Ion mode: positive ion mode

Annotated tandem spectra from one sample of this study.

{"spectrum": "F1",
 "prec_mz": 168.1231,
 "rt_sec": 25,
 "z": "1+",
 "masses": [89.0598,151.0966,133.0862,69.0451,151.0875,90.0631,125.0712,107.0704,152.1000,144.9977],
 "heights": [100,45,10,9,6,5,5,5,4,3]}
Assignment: Likely formula C6H14O4 ([M+NH4]+, ion C6H18NO4+).
Ranked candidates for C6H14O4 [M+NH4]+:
- Triethylene glycol, OCCOCCOCCO, p=0.32
- something else, p=0.68
Assigned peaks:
- 151.0966 = C6H15O4+ loss of NH3
- 133.0862 = C6H13O3+ loss of H2O + NH3
- 107.0704 = C4H11O3+ loss of C2H7NO
- 89.0598 = C4H9O2+ loss of C2H9NO2

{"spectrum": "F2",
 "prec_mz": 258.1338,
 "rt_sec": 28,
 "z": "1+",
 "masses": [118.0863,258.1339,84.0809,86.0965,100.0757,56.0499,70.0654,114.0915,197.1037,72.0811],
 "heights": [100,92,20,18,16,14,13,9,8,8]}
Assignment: Likely formula C12H19NO5 ([M+H]+, ion C12H20NO5+).
Assigned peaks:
- 258.1339 = precursor
- 118.0863 = C5H12NO2+ loss of C7H8O3
- 114.0915 = C6H12NO+ loss of C6H8O4
- 100.0757 = C5H10NO+ loss of C7H10O4
- 86.0965 = C5H12N+ loss of C7H8O5
- 84.0809 = C5H10N+ loss of C7H10O5
- 72.0811 = C4H10N+ loss of C8H10O5
- 70.0654 = C4H8N+ loss of C8H12O5
- 56.0499 = C3H6N+

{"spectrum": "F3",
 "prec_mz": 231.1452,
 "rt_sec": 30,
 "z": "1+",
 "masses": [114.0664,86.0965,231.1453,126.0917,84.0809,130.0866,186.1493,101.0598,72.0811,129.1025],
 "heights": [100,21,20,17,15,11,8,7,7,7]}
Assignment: Likely formula C9H18N4O3 ([M+H]+, ion C9H19N4O3+). Likely class: Carboxylic acids and derivatives.
Ranked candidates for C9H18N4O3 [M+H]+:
- CC(C)C(NC(=O)CN(C)C(=N)N)C(=O)O, p=0.19
- CC(NC(=N)N)C(=O)NC(C(=O)O)C(C)C (in silico), p=0.05
- something else, p=0.76
Assigned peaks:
- 231.1453 = precursor
- 130.0866 = C6H12NO2+ loss of C3H7N3O
- 129.1025 = C6H13N2O+ loss of C3H6N2O2
- 126.0917 = C7H12NO+ loss of C2H7N3O2
- 114.0664 = C4H8N3O+ loss of C5H11NO2
- 101.0598 = C5H9O2+ loss of C4H10N4O
- 86.0965 = C5H12N+ loss of C4H7N3O3
- 84.0809 = C5H10N+ loss of C4H9N3O3
- 72.0811 = C4H10N+ loss of C5H9N3O3

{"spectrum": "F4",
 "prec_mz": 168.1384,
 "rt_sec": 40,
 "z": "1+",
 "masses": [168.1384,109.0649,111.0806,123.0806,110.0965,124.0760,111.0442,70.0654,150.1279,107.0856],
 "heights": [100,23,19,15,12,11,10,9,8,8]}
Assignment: Composition C10H18NO+; not identified further.
Assigned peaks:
- 168.1384 = precursor
- 150.1279 = C10H16N+ loss of H2O
- 124.0760 = C7H10NO+ loss of C3H8
- 123.0806 = C8H11O+ loss of C2H7N
- 111.0806 = C7H11O+ loss of C3H7N
- 110.0965 = C7H12N+ loss of C3H6O
- 109.0649 = C7H9O+ loss of C3H9N
- 107.0856 = C8H11+ loss of C2H7NO
- 70.0654 = C4H8N+ loss of C6H10O

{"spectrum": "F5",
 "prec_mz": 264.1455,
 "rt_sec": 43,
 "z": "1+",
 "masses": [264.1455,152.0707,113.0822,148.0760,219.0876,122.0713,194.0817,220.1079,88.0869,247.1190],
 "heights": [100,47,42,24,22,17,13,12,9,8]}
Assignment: Composition C12H18N5O2+; not identified further.
Assigned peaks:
- 264.1455 = precursor
- 247.1190 = C12H15N4O2+ loss of NH3
- 220.1079 = C11H14N3O2+ loss of CH4N2
- 219.0876 = C10H11N4O2+ loss of C2H7N
- 152.0707 = C8H10NO2+ loss of C4H8N4
- 148.0760 = C9H10NO+ loss of C3H8N4O
- 122.0713 = C6H8N3+ loss of C6H10N2O2
- 113.0822 = C4H9N4+ loss of C8H9NO2
- 88.0869 = C3H10N3+ loss of C9H8N2O2
